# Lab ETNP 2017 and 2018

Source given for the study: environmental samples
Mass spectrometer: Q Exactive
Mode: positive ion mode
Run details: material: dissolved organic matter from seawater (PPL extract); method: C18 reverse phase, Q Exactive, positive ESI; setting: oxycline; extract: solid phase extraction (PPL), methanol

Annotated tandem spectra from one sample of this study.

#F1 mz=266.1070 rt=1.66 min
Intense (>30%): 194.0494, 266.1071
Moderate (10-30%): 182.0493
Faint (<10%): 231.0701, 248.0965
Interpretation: Ion C11H16N5OS+, likely [M+H]+ of C11H15N5OS; structure open.
Assigned peaks: 182.0493: C6H8N5S+ loss of C5H8O; 194.0494: C7H8N5S+ loss of C4H8O; 231.0701: C11H11N4S+ loss of H2O + NH3; 248.0965: C11H14N5S+ loss of H2O; 266.1071: C11H16N5OS+ (precursor)
Possible structures for C11H15N5OS [M+H]+ (probability): CSc1nc(NCC=C(C)CO)c2[nH]cnc2n1 (0.48); none of these (0.52)

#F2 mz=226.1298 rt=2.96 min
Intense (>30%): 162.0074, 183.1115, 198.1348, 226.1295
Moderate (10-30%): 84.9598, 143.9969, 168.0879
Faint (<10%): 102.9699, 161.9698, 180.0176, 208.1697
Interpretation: Ion C9H16N5O2+, likely [M+H]+ of C9H15N5O2; structure open.
Assigned peaks: 168.0879: C6H10N5O+ loss of C3H6O; 183.1115: C7H13N5O+•; 198.1348: C8H16N5O+ loss of CO; 226.1295: C9H16N5O2+ (precursor)

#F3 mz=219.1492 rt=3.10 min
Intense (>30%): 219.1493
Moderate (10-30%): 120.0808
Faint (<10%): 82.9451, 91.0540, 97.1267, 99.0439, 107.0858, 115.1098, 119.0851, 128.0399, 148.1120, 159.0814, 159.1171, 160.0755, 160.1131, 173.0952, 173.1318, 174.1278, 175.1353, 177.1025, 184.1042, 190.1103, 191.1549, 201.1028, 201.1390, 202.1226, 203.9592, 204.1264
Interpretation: Ion C13H19N2O+, likely [M+H]+ of C13H18N2O; structure open.
Assigned peaks: 91.0540: C7H7+ loss of C6H12N2O; 107.0858: C8H11+ loss of C5H8N2O; 119.0851: C9H11+ loss of C4H8N2O; 120.0808: C8H10N+ loss of C5H9NO; 148.1120: C10H14N+ loss of C3H5NO; 159.0814: C11H11O+ loss of C2H8N2; 159.1171: C12H15+ loss of CH4N2O; 160.0755: C10H10NO+ loss of C3H9N; 160.1131: C11H14N+ loss of C2H5NO; 173.0952: C12H13O+ loss of CH6N2; 174.1278: C12H16N+ loss of CH3NO; 177.1025: C10H13N2O+ loss of C3H6; 191.1549: C12H19N2+ loss of CO; 201.1390: C13H17N2+ loss of H2O; 202.1226: C13H16NO+ loss of NH3; 219.1493: C13H19N2O+ (precursor)

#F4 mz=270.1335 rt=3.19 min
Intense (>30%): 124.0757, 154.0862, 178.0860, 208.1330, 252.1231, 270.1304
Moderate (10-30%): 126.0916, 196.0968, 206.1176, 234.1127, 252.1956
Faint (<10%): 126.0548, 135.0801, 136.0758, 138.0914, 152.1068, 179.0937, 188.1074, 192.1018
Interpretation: Ion C13H20NO5+, likely [M+H]+ of C13H19NO5; structure open.
Assigned peaks: 124.0757: C7H10NO+ loss of C6H10O4; 126.0548: C6H8NO2+ loss of C7H12O3; 126.0916: C7H12NO+ loss of C6H8O4; 135.0801: C9H11O+ loss of C4H9NO4; 136.0758: C8H10NO+ loss of C5H10O4; 138.0914: C8H12NO+ loss of C5H8O4; 152.1068: C9H14NO+ loss of C4H6O4; 154.0862: C8H12NO2+ loss of C5H8O3; 178.0860: C10H12NO2+ loss of C3H8O3; 188.1074: C12H14NO+ loss of CH6O4; 192.1018: C11H14NO2+ loss of C2H6O3; 196.0968: C10H14NO3+ loss of C3H6O2; 206.1176: C12H16NO2+ loss of CH2O2 + H2O; 208.1330: C12H18NO2+ loss of CH2O3; 234.1127: C13H16NO3+ loss of 2 H2O; 252.1231: C13H18NO4+ loss of H2O

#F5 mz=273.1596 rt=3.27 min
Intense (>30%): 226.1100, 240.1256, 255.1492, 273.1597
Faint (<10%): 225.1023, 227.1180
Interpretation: Ion C16H21N2O2+, likely [M+H]+ of C16H20N2O2; structure open.
Assigned peaks: 225.1023: C14H13N2O+ loss of C2H8O; 226.1100: C14H14N2O+•; 227.1180: C14H15N2O+ loss of C2H6O; 240.1256: C15H16N2O+•; 255.1492: C16H19N2O+ loss of H2O; 273.1597: C16H21N2O2+ (precursor)

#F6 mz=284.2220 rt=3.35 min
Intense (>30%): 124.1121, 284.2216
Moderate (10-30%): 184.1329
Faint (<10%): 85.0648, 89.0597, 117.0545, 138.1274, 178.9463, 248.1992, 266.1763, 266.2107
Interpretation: Composition C16H30NO3+; not identified further.
Assigned peaks: 85.0648: C5H9O+ loss of C11H21NO2; 117.0545: C5H9O3+ loss of C11H21N; 124.1121: C8H14N+ loss of C8H16O3; 138.1274: C9H16N+ loss of C7H14O3; 184.1329: C10H18NO2+ loss of C6H12O; 266.2107: C16H28NO2+ loss of H2O; 284.2216: C16H30NO3+ (precursor)

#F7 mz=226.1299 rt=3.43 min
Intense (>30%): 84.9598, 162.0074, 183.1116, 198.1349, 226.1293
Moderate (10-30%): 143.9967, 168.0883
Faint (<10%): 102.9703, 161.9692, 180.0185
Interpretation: Ion C9H16N5O2+, likely [M+H]+ of C9H15N5O2; structure open.
Assigned peaks: 168.0883: C6H10N5O+ loss of C3H6O; 183.1116: C7H13N5O+•; 198.1349: C8H16N5O+ loss of CO; 226.1293: C9H16N5O2+ (precursor)

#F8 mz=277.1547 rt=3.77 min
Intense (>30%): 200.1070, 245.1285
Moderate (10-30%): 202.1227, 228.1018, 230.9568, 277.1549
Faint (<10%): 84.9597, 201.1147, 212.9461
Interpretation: Ion formula probably C15H21N2O3+.
Assigned peaks: 200.1070: C13H14NO+ loss of C2H7NO2; 202.1227: C13H16NO+ loss of C2H5NO2; 228.1018: C14H14NO2+ loss of CH7NO; 245.1285: C14H17N2O2+ loss of CH4O; 277.1549: C15H21N2O3+ (precursor)

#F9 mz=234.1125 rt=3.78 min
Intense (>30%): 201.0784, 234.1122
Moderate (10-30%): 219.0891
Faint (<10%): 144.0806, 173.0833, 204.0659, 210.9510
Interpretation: Ion C13H16NO3+, likely [M+H]+ of C13H15NO3; structure open.
Assigned peaks: 144.0806: C10H10N+ loss of C3H6O3; 173.0833: C11H11NO+•; 201.0784: C12H11NO2+•; 204.0659: C11H10NO3+ loss of C2H6; 219.0891: C12H13NO3+•; 234.1122: C13H16NO3+ (precursor)

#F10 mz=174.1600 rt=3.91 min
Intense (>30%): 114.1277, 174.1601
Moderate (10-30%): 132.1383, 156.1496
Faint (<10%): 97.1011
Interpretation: Ion C8H20N3O+, likely [M+H]+ of C8H19N3O; structure open.
Assigned peaks: 97.1011: C7H13+ loss of CH7N3O; 114.1277: C7H16N+ loss of CH4N2O; 132.1383: C7H18NO+ loss of CH2N2; 156.1496: C8H18N3+ loss of H2O; 174.1601: C8H20N3O+ (precursor)
Possible structures for C8H19N3O [M+H]+ (probability): 2-(6-hydroxyheptyl)guanidine, CC(O)CCCCCN=C(N)N (0.09); 2-(3-hydroxyheptyl)guanidine, CCCCC(O)CCN=C(N)N (0.08); none of these (0.83)

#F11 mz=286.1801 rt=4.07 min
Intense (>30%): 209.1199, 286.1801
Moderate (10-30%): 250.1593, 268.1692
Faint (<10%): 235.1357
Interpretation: Ion C18H24NO2+, likely [M+H]+ of C18H23NO2; structure open.
Assigned peaks: 209.1199: C15H15N+•; 250.1593: C18H20N+ loss of 2 H2O; 268.1692: C18H22NO+ loss of H2O; 286.1801: C18H24NO2+ (precursor)

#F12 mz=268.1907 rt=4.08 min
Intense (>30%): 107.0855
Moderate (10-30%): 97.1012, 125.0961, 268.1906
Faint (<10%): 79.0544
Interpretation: Composition C15H26NO3+; not identified further.
Assigned peaks: 79.0544: C6H7+ loss of C9H19NO3; 97.1012: C7H13+ loss of C8H13NO3; 107.0855: C8H11+ loss of C7H15NO3; 125.0961: C8H13O+ loss of C7H13NO2; 268.1906: C15H26NO3+ (precursor)
